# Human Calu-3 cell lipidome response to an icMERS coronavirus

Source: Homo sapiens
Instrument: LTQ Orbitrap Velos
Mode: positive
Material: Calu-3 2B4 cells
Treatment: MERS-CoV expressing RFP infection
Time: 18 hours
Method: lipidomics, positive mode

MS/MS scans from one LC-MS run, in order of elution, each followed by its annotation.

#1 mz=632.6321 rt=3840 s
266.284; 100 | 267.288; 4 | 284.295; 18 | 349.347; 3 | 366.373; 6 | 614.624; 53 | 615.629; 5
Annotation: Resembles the [M+H]+ spectrum of Cer 42:1;O2 (m/z 650.6446); the precursor differs by -H2O. Ion formula C42H82NO2+. Most simply water lost: an anhydro form, or an in-source dehydration ion of the same compound, position undetermined. The link is tentative.
Peaks: 614.624: C42H80NO+ loss of H2O; 366.373: C24H48NO+; 349.347: C24H45O+; 284.295: C18H38NO+; 266.284: C18H36N+

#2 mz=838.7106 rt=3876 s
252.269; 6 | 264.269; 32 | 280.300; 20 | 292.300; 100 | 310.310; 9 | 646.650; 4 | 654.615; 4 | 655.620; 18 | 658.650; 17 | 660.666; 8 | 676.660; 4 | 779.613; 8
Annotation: Lipid: HexCer 44:2;O2 (C50H95NO8, [M+H]+).
Peaks: 676.660: C44H86NO3+; 660.666: C44H86NO2+; 658.650: C44H84NO2+; 310.310: C20H40NO+; 292.300: C20H38N+; 280.300: C19H38N+; 264.269: C18H34N+; 252.269: C17H34N+

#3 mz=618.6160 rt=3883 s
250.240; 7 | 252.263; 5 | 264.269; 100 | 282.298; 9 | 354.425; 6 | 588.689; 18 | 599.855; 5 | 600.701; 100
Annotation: Head-group and chain ions give ceramide: Cer 18:1;O2/23:0, C41H81NO3, [M+H-H2O]+.
Peaks: 264.269: C18H34N+

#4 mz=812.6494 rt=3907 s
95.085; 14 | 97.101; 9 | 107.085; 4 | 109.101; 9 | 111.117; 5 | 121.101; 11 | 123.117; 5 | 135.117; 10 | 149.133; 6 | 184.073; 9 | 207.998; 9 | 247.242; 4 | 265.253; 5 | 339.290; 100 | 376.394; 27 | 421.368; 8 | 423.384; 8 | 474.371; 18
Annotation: C47H91NO7P+; most likely C47H90NO7P as [M+H]+. No structure assigned. Class: Glycerophospholipids. Confidence 0.97.
Peaks: 474.371: C26H53NO4P+; 423.384: C27H51O3+; 421.368: C27H49O3+; 376.394: C26H50N+; 339.290: C21H39O3+; 265.253: C18H33O+; 184.073: C5H15NO4P+; 149.133: C11H17+; 135.117: C10H15+; 123.117: C9H15+; 121.101: C9H13+; 111.117: C8H15+; 109.101: C8H13+; 107.085: C8H11+; 97.101: C7H13+; 95.085: C7H11+

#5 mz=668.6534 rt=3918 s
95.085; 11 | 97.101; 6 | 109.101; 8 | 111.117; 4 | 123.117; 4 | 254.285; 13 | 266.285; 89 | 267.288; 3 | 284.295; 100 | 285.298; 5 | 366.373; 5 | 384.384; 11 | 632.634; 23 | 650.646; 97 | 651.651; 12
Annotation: C42H86NO4+; most likely C42H85NO4 as [M+H]+. No structure assigned. Class: Sphingolipids. Confidence 0.98.
Peaks: 650.646: C42H84NO3+ loss of H2O; 632.634: C42H82NO2+ loss of 2 H2O; 384.384: C24H50NO2+; 366.373: C24H48NO+; 284.295: C18H38NO+; 266.285: C18H36N+; 254.285: C17H36N+; 109.101: C8H13+; 97.101: C7H13+; 95.085: C7H11+

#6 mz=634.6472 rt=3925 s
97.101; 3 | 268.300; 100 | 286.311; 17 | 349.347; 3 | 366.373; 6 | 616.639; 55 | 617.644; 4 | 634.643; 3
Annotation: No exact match. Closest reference: Cer 42:1;O2 ([M+H]+ 650.6446), shifted by -15.9949 (-O). That gives C42H83NO2 ([M+H]+). Most simply one oxygen fewer (a deoxy form), position undetermined. The scaffold is a hypothesis.
Peaks: 634.643: C42H84NO2+ precursor; 616.639: C42H82NO+ loss of H2O; 366.373: C24H48NO+; 349.347: C24H45O+; 286.311: C18H40NO+; 268.300: C18H38N+; 97.101: C7H13+

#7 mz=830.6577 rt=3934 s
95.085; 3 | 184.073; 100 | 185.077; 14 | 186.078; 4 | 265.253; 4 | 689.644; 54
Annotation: The ion is C47H93NO8P+. Class: Glycerophospholipids. Confidence 0.97.
Peaks: 689.644: C45H85O4+; 184.073: C5H15NO4P+

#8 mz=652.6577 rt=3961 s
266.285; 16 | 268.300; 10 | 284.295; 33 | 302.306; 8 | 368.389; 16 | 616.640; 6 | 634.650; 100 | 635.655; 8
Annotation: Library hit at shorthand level: Cer 42:0;O2 | C42H85NO3 | [M+H]+. Class: ceramide.
Peaks: 634.650: C42H84NO2+ loss of H2O; 616.640: C42H82NO+ loss of 2 H2O; 368.389: C24H50NO+; 302.306: C18H40NO2+; 284.295: C18H38NO+; 268.300: C18H38N+; 266.285: C18H36N+

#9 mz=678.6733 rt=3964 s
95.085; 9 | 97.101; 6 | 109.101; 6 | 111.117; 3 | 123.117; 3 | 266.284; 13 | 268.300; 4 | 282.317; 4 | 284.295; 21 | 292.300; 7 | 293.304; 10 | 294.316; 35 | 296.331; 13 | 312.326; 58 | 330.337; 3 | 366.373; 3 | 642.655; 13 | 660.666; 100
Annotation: C44H88NO3+; most likely C44H87NO3 as [M+H]+. No structure assigned. Class: Sphingolipids. Confidence 0.98.
Peaks: 660.666: C44H86NO2+ loss of H2O; 642.655: C44H84NO+ loss of 2 H2O; 312.326: C20H42NO+; 296.331: C20H42N+; 294.316: C20H40N+; 292.300: C20H38N+; 284.295: C18H38NO+; 266.284: C18H36N+; 109.101: C8H13+; 97.101: C7H13+; 95.085: C7H11+

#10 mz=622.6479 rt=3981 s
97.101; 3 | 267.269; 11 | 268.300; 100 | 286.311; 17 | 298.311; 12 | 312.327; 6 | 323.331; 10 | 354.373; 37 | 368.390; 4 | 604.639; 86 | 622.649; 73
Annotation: C41H84NO2+; most likely C41H83NO2 as [M+H]+. No structure assigned. Class: Fatty Acyls. Confidence 0.99.
Possible structures for C41H83NO2 [M+H]+ (probability): CCCCCCCCCCCCCCCCCCCCCCC(=O)NC(C)C(O)CCCCCCCCCCCCCCC (in silico) (0.19); other (0.81)
Peaks: 622.649: C41H84NO2+ precursor; 604.639: C41H82NO+ loss of H2O; 354.373: C23H48NO+; 323.331: C22H43O+; 312.327: C20H42NO+; 298.311: C19H40NO+; 286.311: C18H40NO+; 268.300: C18H38N+; 267.269: C18H35O+

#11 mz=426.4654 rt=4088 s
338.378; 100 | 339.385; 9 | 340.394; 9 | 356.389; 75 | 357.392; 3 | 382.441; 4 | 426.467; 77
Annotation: The ion is C28H60NO+. Class: Organonitrogen compounds. Confidence 0.98.
Peaks: 426.467: C28H60NO+ precursor; 382.441: C26H56N+ loss of C2H4O; 356.389: C23H50NO+ loss of C5H10; 340.394: C23H50N+ loss of C5H10O; 338.378: C23H48N+ loss of C5H12O

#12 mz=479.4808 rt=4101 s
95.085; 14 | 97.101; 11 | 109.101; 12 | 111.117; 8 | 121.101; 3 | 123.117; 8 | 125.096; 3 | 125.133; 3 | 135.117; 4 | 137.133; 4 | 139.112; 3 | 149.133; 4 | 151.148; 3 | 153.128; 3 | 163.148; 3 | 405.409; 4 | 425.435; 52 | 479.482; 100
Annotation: Ion formula probably C32H63O2+. Confidence 0.58.
Peaks: 479.482: C32H63O2+ precursor; 425.435: C28H57O2+ loss of C4H6; 405.409: C28H53O+ loss of C4H10O; 163.148: C12H19+; 153.128: C10H17O+; 151.148: C11H19+; 149.133: C11H17+; 139.112: C9H15O+; 137.133: C10H17+; 135.117: C10H15+; 125.133: C9H17+; 125.096: C8H13O+; 123.117: C9H15+; 121.101: C9H13+; 111.117: C8H15+; 109.101: C8H13+; 97.101: C7H13+; 95.085: C7H11+

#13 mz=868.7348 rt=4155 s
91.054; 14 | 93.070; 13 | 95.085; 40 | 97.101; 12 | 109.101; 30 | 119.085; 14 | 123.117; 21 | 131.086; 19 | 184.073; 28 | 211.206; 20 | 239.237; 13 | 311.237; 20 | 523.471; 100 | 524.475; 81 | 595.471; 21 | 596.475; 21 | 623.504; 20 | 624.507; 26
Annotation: [M+NH4]+ of TG 52:6, C55H94O6 (rule-based lipid annotation). Only the total of carbons and double bonds is known.
Peaks: 623.504: C41H67O4+; 595.471: C39H63O4+; 523.471: C33H63O4+; 311.237: C22H31O+; 239.237: C16H31O+; 211.206: C14H27O+; 131.086: C10H11+; 123.117: C9H15+; 119.085: C9H11+; 109.101: C8H13+; 97.101: C7H13+; 95.085: C7H11+; 93.070: C7H9+; 91.054: C7H7+

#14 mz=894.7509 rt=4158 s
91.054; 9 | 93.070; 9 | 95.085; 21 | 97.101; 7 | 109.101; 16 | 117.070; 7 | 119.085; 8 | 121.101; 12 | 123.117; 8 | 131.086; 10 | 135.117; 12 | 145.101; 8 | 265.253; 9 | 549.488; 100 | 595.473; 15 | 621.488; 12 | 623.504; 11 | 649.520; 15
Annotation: [M+NH4]+ of TG 54:7, C57H96O6 (rule-based lipid annotation).
Peaks: 649.520: C43H69O4+; 623.504: C41H67O4+; 621.488: C41H65O4+; 595.473: C39H63O4+; 549.488: C35H65O4+; 265.253: C18H33O+; 145.101: C11H13+; 135.117: C10H15+; 131.086: C10H11+; 123.117: C9H15+; 121.101: C9H13+; 119.085: C9H11+; 117.070: C9H9+; 109.101: C8H13+; 97.101: C7H13+; 95.085: C7H11+; 93.070: C7H9+; 91.054: C7H7+

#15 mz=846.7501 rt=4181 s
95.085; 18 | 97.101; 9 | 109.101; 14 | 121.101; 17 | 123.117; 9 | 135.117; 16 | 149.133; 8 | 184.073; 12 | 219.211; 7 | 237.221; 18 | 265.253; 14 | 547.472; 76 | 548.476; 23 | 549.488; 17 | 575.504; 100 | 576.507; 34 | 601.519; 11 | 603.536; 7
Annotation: triacylglycerol; TG 50:3; C53H96O6; [M+NH4]+. Only the total of carbons and double bonds is known.
Peaks: 603.536: C39H71O4+; 601.519: C39H69O4+; 575.504: C37H67O4+; 549.488: C35H65O4+; 547.472: C35H63O4+; 265.253: C18H33O+; 237.221: C16H29O+; 219.211: C16H27+; 149.133: C11H17+; 135.117: C10H15+; 123.117: C9H15+; 121.101: C9H13+; 109.101: C8H13+; 97.101: C7H13+; 95.085: C7H11+

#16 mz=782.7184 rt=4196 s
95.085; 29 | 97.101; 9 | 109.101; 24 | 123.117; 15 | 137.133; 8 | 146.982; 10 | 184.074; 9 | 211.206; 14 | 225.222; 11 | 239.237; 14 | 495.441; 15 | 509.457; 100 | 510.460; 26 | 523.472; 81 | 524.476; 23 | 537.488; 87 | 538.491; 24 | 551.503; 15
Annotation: Level 3: TG 45:0 | C48H92O6 | [M+NH4]+. Only the total of carbons and double bonds is known.
Peaks: 551.503: C35H67O4+; 537.488: C34H65O4+; 523.472: C33H63O4+; 509.457: C32H61O4+; 495.441: C31H59O4+; 239.237: C16H31O+; 225.222: C15H29O+; 211.206: C14H27O+; 137.133: C10H17+; 123.117: C9H15+; 109.101: C8H13+; 97.101: C7H13+; 95.085: C7H11+

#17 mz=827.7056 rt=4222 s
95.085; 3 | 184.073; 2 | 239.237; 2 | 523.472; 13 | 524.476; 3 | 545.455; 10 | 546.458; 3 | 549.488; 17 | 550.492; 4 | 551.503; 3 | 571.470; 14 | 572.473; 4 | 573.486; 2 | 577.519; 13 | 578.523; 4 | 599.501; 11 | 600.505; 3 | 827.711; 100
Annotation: C51H96NaO6+; most likely C51H96O6 as [M+Na]+. No structure assigned. Class: Glycerolipids. Confidence 0.97.
Peaks: 827.711: C51H96NaO6+ precursor; 599.501: C37H68NaO4+; 571.470: C35H64NaO4+; 239.237: C16H31O+; 184.073: C9H12O4+•; 95.085: C7H11+

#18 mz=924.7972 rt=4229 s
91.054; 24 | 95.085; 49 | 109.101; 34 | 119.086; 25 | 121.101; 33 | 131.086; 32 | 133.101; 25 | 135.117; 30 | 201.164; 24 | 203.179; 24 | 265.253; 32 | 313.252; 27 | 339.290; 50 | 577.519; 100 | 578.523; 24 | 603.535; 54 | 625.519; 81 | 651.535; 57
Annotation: [M+NH4]+ of TG 56:6, C59H102O6 (rule-based lipid annotation).
Peaks: 651.535: C43H71O4+; 625.519: C41H69O4+; 603.535: C39H71O4+; 577.519: C37H69O4+; 339.290: C21H39O3+; 313.252: C22H33O+; 265.253: C18H33O+; 203.179: C15H23+; 201.164: C15H21+; 135.117: C10H15+; 133.101: C10H13+; 131.086: C10H11+; 121.101: C9H13+; 119.086: C9H11+; 109.101: C8H13+; 95.085: C7H11+; 91.054: C7H7+

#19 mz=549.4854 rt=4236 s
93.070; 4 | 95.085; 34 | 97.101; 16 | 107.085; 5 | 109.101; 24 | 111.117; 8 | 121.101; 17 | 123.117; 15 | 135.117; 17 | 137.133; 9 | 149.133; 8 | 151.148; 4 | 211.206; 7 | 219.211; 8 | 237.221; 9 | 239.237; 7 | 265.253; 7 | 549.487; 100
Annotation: The ion is C35H65O4+. Class: Glycerolipids. Confidence 0.99.
Peaks: 549.487: C35H65O4+ precursor; 265.253: C18H33O+; 239.237: C16H31O+; 237.221: C16H29O+; 219.211: C16H27+; 211.206: C14H27O+; 151.148: C11H19+; 149.133: C11H17+; 137.133: C10H17+; 135.117: C10H15+; 123.117: C9H15+; 121.101: C9H13+; 111.117: C8H15+; 109.101: C8H13+; 107.085: C8H11+; 97.101: C7H13+; 95.085: C7H11+; 93.070: C7H9+

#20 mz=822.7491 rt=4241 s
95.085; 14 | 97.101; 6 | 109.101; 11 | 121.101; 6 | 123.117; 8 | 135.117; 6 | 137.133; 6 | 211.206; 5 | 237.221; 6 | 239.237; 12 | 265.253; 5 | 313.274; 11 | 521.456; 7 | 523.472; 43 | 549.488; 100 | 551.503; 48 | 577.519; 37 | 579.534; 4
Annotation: Lipid: TG 48:1 (C51H96O6, [M+NH4]+).
Peaks: 577.519: C37H69O4+; 551.503: C35H67O4+; 549.488: C35H65O4+; 523.472: C33H63O4+; 521.456: C33H61O4+; 313.274: C19H37O3+; 265.253: C18H33O+; 239.237: C16H31O+; 237.221: C16H29O+; 211.206: C14H27O+; 137.133: C10H17+; 135.117: C10H15+; 123.117: C9H15+; 121.101: C9H13+; 109.101: C8H13+; 97.101: C7H13+; 95.085: C7H11+
